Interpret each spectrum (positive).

{"title": "S1", "precursor_mz": 568.3406, "charge": "1+", "mz": [184.0722, 568.3486, 566.3107, 124.9969, 104.1057, 549.2741, 86.0959, 385.2660, 491.1579, 381.2402, 503.2327, 307.7116, 262.9294, 275.1791, 337.2905, 531.3230, 479.2624, 487.7897, 410.1142, 513.3494, 504.1738, 342.1165, 471.1584, 147.9866, 185.9853, 522.2406, 536.2503, 472.1501], "abundance": [100, 19, 13, 10, 8, 8, 7, 7, 7, 6, 6, 5, 5, 5, 5, 5, 5, 5, 5, 5, 5, 5, 5, 4, 4, 4, 4, 4], "ion": ["C5H15NO4P+", "", "", "", "", "", "C5H12N+", "", "", "C18H38O6P+ loss of C12H13NO", "", "", "", "C21H23+", "", "", "", "", "", "", "", "", "", "", "", "", "", ""]}
Interpretation: LPC 22:6, C30H50NO7P, [M+H]+; lysophosphatidylcholine by its class-specific fragments. The chain is known only by its carbons and double bonds. RT 419 s.

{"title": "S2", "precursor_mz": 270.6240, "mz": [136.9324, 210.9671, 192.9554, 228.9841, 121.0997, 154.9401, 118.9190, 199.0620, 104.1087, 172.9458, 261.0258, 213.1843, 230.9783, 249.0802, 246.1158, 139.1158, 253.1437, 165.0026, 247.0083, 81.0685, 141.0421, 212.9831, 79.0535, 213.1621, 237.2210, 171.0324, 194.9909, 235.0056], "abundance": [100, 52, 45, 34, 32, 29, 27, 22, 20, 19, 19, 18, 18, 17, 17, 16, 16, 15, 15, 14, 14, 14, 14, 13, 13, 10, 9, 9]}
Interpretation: No annotation. RT 420 s.

{"title": "S3", "precursor_mz": 570.3557, "charge": "1+", "mz": [184.0727, 570.3546, 313.2759, 568.3461, 162.9473, 534.2944, 314.2768, 185.0777, 555.2881, 104.1066, 393.2359, 401.2947, 526.7974, 173.0241, 198.9603, 534.7468, 537.0026, 146.9738, 155.0115, 497.3327, 166.0604, 268.0252], "abundance": [100, 28, 18, 6, 6, 6, 5, 5, 4, 4, 4, 3, 3, 2, 2, 2, 2, 2, 2, 2, 2, 2], "ion": ["C5H15NO4P+", "precursor", "C22H35N+•", "", "", "", "", "", "", "", "", "", "", "", "", "", "", "", "", "", "", ""]}
Interpretation: Lipid: LPC 22:5 (C30H52NO7P, [M+H]+). RT 431 s.

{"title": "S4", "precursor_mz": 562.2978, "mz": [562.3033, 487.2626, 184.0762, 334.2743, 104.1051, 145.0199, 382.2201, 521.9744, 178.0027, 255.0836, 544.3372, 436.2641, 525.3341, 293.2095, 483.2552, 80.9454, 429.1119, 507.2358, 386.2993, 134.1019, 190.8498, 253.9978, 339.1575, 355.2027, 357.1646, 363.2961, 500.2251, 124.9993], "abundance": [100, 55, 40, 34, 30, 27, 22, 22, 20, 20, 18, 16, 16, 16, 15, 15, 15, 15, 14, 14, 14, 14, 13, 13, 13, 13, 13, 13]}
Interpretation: Not annotated. RT 432 s.

{"title": "S5", "precursor_mz": 546.3556, "charge": "1+", "mz": [184.0735, 546.3552, 544.3376, 185.0753, 124.9997, 104.1059], "abundance": [100, 49, 9, 6, 6, 3], "ion": ["C5H15NO4P+", "precursor", "", "", "C2H6O4P+", ""]}
Interpretation: lysophosphatidylcholine; LPC 20:3; C28H52NO7P; [M+H]+. The chain is known only by its carbons and double bonds. RT 432 s.

{"title": "S6", "precursor_mz": 454.2931, "charge": "1+", "mz": [313.2743, 454.2952, 436.2805, 314.2766, 282.2800, 216.0622, 393.2474, 97.0993, 437.2873, 95.0844, 240.1008, 83.0855, 392.2065, 394.2516, 387.2002, 395.2982, 423.0655, 393.3213, 435.0488, 297.2233, 167.1161, 250.0864, 155.0173, 243.1724, 312.6625, 139.1475, 198.0506, 332.1706], "abundance": [100, 52, 22, 22, 11, 7, 7, 5, 4, 3, 3, 3, 3, 3, 3, 3, 3, 2, 2, 2, 2, 2, 2, 2, 2, 2, 2, 2], "ion": ["", "precursor", "C21H43NO6P+ loss of H2O", "", "", "C5H15NO6P+", "", "", "", "", "", "", "", "", "", "", "", "", "", "", "", "", "", "", "", "", "", ""]}
Interpretation: LPE 16:0, C21H44NO7P, [M+H]+; lysophosphatidylethanolamine by its class-specific fragments. The spectrum gives chain length, not branching or attachment site. RT 433 s.

{"title": "S7", "precursor_mz": 528.3083, "charge": "1+", "mz": [528.3084, 387.2896, 388.2937, 510.2964, 119.0846, 356.2928, 184.0738, 173.1345, 131.0815, 511.2973, 492.2439, 95.0861, 471.2521, 449.2019, 117.0704, 133.1006, 216.0705, 201.1637, 215.1806, 389.2974, 165.1257, 357.3031, 129.0768, 175.1544, 239.1291, 140.0700, 161.1300, 316.9630], "abundance": [100, 60, 27, 15, 11, 11, 10, 8, 8, 7, 7, 7, 6, 6, 6, 6, 6, 5, 5, 5, 5, 5, 4, 4, 4, 4, 4, 4], "ion": ["precursor", "C25H39O3+ loss of C2H8NO4P", "", "C27H45NO6P+ loss of H2O", "C9H11+", "", "C5H15NO4P+", "", "", "", "", "C7H11+", "", "", "C9H9+", "C10H13+", "", "C15H21+", "", "", "", "", "", "", "", "C7H10NO2+", "", ""]}
Interpretation: Ion formula C27H47NO7P+; adduct and structure open. Class: Glycerophospholipids. (p = 0.90). RT 434 s.

{"title": "S8", "precursor_mz": 431.3157, "charge": "1+", "mz": [431.3168, 395.2950, 413.3071, 377.2830, 97.0639, 396.2990, 95.0858, 149.1329, 133.1011, 177.1267, 367.3025, 297.2186, 203.1404, 107.0854, 175.1486, 414.3054, 269.1940, 219.1619, 397.2901, 157.0981, 161.1347, 93.0708, 421.4146, 178.1296, 267.1713, 277.2192, 147.1154, 163.1102], "abundance": [100, 30, 21, 11, 8, 7, 6, 6, 6, 5, 5, 5, 4, 3, 3, 3, 3, 3, 3, 3, 3, 3, 3, 3, 3, 3, 3, 3], "ion": ["precursor", "C27H39O2+ loss of 2 H2O", "", "C27H37O+ loss of 3 H2O", "C6H9O+", "", "C7H11+", "C11H17+", "C10H13+", "C12H17O+", "", "", "", "C8H11+", "C13H19+", "", "", "", "", "", "", "", "", "", "", "", "", ""]}
Interpretation: Ion formula C27H43O4+; adduct and structure open. (p = 1.00). RT 434 s.

{"title": "S9", "precursor_mz": 454.2931, "charge": "1+", "mz": [313.2741, 454.2936, 436.2846, 314.2774, 282.2788, 393.2408, 437.2849, 216.0638, 315.2802, 155.0115, 142.0263], "abundance": [100, 75, 33, 28, 13, 11, 9, 6, 3, 3, 2], "ion": ["C19H37O3+ loss of C2H8NO4P", "precursor", "", "", "C18H36NO+ loss of C3H9O6P", "", "", "", "", "", ""]}
Interpretation: Fragments are those of a lysophosphatidylethanolamine. Mass fits LPE 16:0, C21H44NO7P, as [M+H]+. The spectrum gives chain length, not branching or attachment site. RT 435 s.

{"title": "S10", "precursor_mz": 546.3553, "charge": "1+", "mz": [184.0730, 546.3561, 124.9993, 185.0756, 544.3375, 86.0960], "abundance": [100, 39, 7, 6, 4, 2], "ion": ["C5H15NO4P+", "precursor", "C2H6O4P+", "", "", ""]}
Interpretation: Ion formula C28H53NO7P+; adduct and structure open. Class: Glycerophospholipids. (p = 1.00). RT 435 s.

{"title": "S11", "precursor_mz": 546.3560, "charge": "1+", "mz": [184.0733, 546.3527, 544.3417, 124.9989, 185.0775, 104.1077, 166.0650, 186.0791], "abundance": [100, 24, 13, 9, 7, 5, 3, 3], "ion": ["C5H15NO4P+", "precursor", "", "C2H6O4P+", "", "C5H14NO+", "", ""]}
Interpretation: LPC 20:3, C28H52NO7P, [M+H]+; lysophosphatidylcholine by its class-specific fragments. Double-bond position and branching are not determined. RT 436 s.

{"title": "S12", "precursor_mz": 570.3555, "charge": "1+", "mz": [570.3566, 184.0733, 104.1065, 185.0768, 124.9997, 86.0964, 552.3447, 258.1075, 553.3503], "abundance": [100, 97, 37, 8, 8, 6, 5, 2, 2], "ion": ["precursor", "C5H15NO4P+", "C5H14NO+", "", "C2H6O4P+", "C5H12N+", "C30H51NO6P+ loss of H2O", "", ""]}
Interpretation: Level 3: LPC 22:5 | C30H52NO7P | [M+H]+. RT 437 s.

{"title": "S13", "precursor_mz": 424.3424, "charge": "1+", "mz": [424.3427, 85.0281, 144.1003, 95.0830, 83.0847, 97.0998, 263.2382, 86.0330, 81.0691, 295.1767, 409.3119, 147.1167, 163.1482, 119.0848, 135.1172, 121.1012, 105.0698, 189.1673, 179.1431, 245.2344], "abundance": [100, 22, 3, 2, 1, 1, 1, 1, 1, 1, 1, 1, 1, 1, 1, 1, 1, 1, 1, 1], "ion": ["precursor", "C4H5O2+", "", "", "C6H11+", "", "", "", "C6H9+", "", "", "", "", "", "", "", "", "", "", ""]}
Interpretation: Ion formula C25H46NO4+; adduct and structure open. Class: Fatty Acyls. (p = 1.00). RT 441 s.

{"title": "S14", "precursor_mz": 424.3423, "charge": "1+", "mz": [424.3429, 85.0280, 144.1034, 83.0861, 81.0691, 86.0313, 97.0999, 135.1166, 133.1013, 109.0999, 95.0852, 263.2490], "abundance": [100, 18, 3, 2, 1, 1, 1, 1, 1, 1, 1, 1], "ion": ["precursor", "C4H5O2+", "", "C6H11+", "C6H9+", "", "", "C10H15+", "C10H13+", "", "", ""]}
Interpretation: Ion formula C25H46NO4+; adduct and structure open. Class: Fatty Acyls. (p = 1.00). RT 443 s.

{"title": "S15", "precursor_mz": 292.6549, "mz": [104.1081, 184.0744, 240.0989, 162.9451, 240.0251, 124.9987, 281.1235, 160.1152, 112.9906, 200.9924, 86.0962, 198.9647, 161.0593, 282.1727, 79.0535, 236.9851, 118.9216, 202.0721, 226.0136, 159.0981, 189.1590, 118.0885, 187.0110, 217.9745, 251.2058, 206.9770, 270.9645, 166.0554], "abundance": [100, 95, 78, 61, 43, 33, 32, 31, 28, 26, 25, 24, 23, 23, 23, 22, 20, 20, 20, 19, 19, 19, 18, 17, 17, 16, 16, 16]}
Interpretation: Unassigned. RT 444 s.

{"title": "S16", "precursor_mz": 424.3426, "charge": "1+", "mz": [424.3427, 85.0274, 97.1023, 144.1009, 86.0324, 112.1219, 281.1027, 339.2276, 281.1464, 422.4496, 247.2403, 274.9105, 310.9874, 119.0859, 140.0671, 422.3190, 109.1034, 85.0661, 118.9869, 249.0400, 325.0659, 336.1792, 355.1461, 180.1452, 123.0820, 269.1728, 85.1003, 176.1552], "abundance": [100, 16, 3, 2, 2, 1, 1, 1, 1, 1, 1, 1, 1, 1, 1, 1, 1, 1, 1, 1, 1, 1, 1, 1, 1, 1, 1, 1], "ion": ["precursor", "C4H5O2+", "", "C7H14NO2+", "", "", "", "", "", "", "", "", "", "C9H11+", "", "", "", "", "", "", "", "", "", "", "", "", "C6H13+", ""]}
Interpretation: Ion formula C25H46NO4+; adduct and structure open. Class: Fatty Acyls. (p = 0.96). RT 445 s.

{"title": "S17", "precursor_mz": 480.3087, "charge": "1+", "mz": [339.2897, 480.3085, 462.2971, 340.2924, 463.2989, 419.2560, 308.2951, 477.3167, 216.0619, 173.1521, 115.1120, 198.0528, 265.2530, 341.2956, 142.0270, 478.3223, 420.2603, 464.3062, 231.1991, 309.2968], "abundance": [100, 81, 27, 21, 11, 10, 9, 9, 9, 5, 5, 4, 4, 4, 4, 4, 2, 2, 2, 2], "ion": ["C21H39O3+ loss of C2H8NO4P", "precursor", "C23H45NO6P+ loss of H2O", "", "", "C21H40O6P+ loss of C2H7NO", "C20H38NO+ loss of C3H9O6P", "", "C5H15NO6P+", "", "C7H15O+", "", "", "", "", "", "", "", "", ""]}
Interpretation: LPE 18:1, C23H46NO7P, [M+H]+; lysophosphatidylethanolamine by its class-specific fragments. RT 447 s.

{"title": "S18", "precursor_mz": 760.5867, "charge": "1+", "mz": [184.0737, 760.5864, 124.9988, 185.0798, 496.3254, 86.0958, 104.1041], "abundance": [100, 46, 4, 3, 2, 2, 2], "ion": ["C5H15NO4P+", "precursor", "C2H6O4P+", "", "", "", ""]}
Interpretation: Lipid: PC 34:1 (C42H82NO8P, [M+H]+). RT 448 s.

{"title": "S19", "precursor_mz": 570.3555, "charge": "1+", "mz": [570.3565, 184.0731, 104.1062, 124.9999, 185.0747, 552.3441, 86.0961, 105.1102, 166.0641, 553.3552], "abundance": [100, 88, 32, 10, 5, 5, 3, 3, 2, 2], "ion": ["precursor", "C5H15NO4P+", "C5H14NO+", "C2H6O4P+", "", "C30H51NO6P+ loss of H2O", "", "", "", ""]}
Interpretation: LPC 22:5, C30H52NO7P, [M+H]+; lysophosphatidylcholine by its class-specific fragments. The chain is known only by its carbons and double bonds. RT 450 s.

{"title": "S20", "precursor_mz": 570.3555, "charge": "1+", "mz": [184.0724, 570.3533, 104.1064, 124.9991, 185.0756, 86.0959, 552.3480, 568.3403, 104.0832, 509.2566, 186.0773, 335.1675, 559.9838, 544.3311], "abundance": [100, 69, 48, 19, 11, 8, 5, 4, 3, 3, 3, 2, 2, 2], "ion": ["C5H15NO4P+", "precursor", "C5H14NO+", "C2H6O4P+", "", "C5H12N+", "", "", "", "", "", "", "", ""]}
Interpretation: Level 3: LPC 22:5 | C30H52NO7P | [M+H]+. Double-bond position and branching are not determined. RT 451 s.

{"title": "S21", "precursor_mz": 480.3446, "charge": "1+", "mz": [480.3458, 104.1067, 184.0736, 124.9987, 240.1003, 86.0964, 339.2867, 181.0264, 166.0625, 105.1111, 340.2959, 308.2980, 478.2817, 462.3020, 125.1323, 463.3085, 345.2488, 216.0638, 419.2684, 181.9586, 447.3437, 285.1855, 327.2703, 184.1145, 197.0526, 417.3411, 448.2922, 163.0766], "abundance": [100, 27, 25, 12, 10, 9, 8, 5, 4, 4, 2, 2, 2, 2, 2, 1, 1, 1, 1, 1, 1, 1, 1, 1, 1, 1, 1, 1], "ion": ["precursor", "C5H14NO+", "C5H15NO4P+", "C2H6O4P+", "", "C5H12N+", "", "C5H10O5P+", "C5H13NO3P+", "", "", "", "", "", "C9H17+", "", "", "", "", "", "", "", "", "", "", "", "", ""]}
Interpretation: Ion C24H51NO6P+, likely [M+H]+ of C24H50NO6P; structure open. Class: Glycerophospholipids. (p = 0.94). RT 456 s.

{"title": "S22", "precursor_mz": 496.3399, "charge": "1+", "mz": [493.3142, 184.0734, 496.3413, 494.3179, 104.1074, 86.0961, 124.9996, 478.3301, 185.0746, 166.0609, 313.2721, 147.1244, 170.0943, 240.1054, 156.0837, 380.0535, 445.2302], "abundance": [100, 99, 87, 41, 38, 14, 9, 6, 4, 4, 3, 3, 3, 2, 2, 2, 2], "ion": ["", "C5H15NO4P+", "precursor", "", "C5H14NO+", "C5H12N+", "C2H6O4P+", "", "", "", "", "", "", "", "", "", ""]}
Interpretation: LPC 16:0, C24H50NO7P, [M+H]+; lysophosphatidylcholine by its class-specific fragments. The spectrum gives chain length, not branching or attachment site. RT 457 s.

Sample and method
Organism or sample type: Homo sapiens
Mass spectrometer: maXis 4G
Preparation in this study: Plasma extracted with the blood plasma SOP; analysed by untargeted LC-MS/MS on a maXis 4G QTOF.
Material: blood plasma
Clinical group: liver cirrhosis
Dataset: Nobel twin study blood plasma
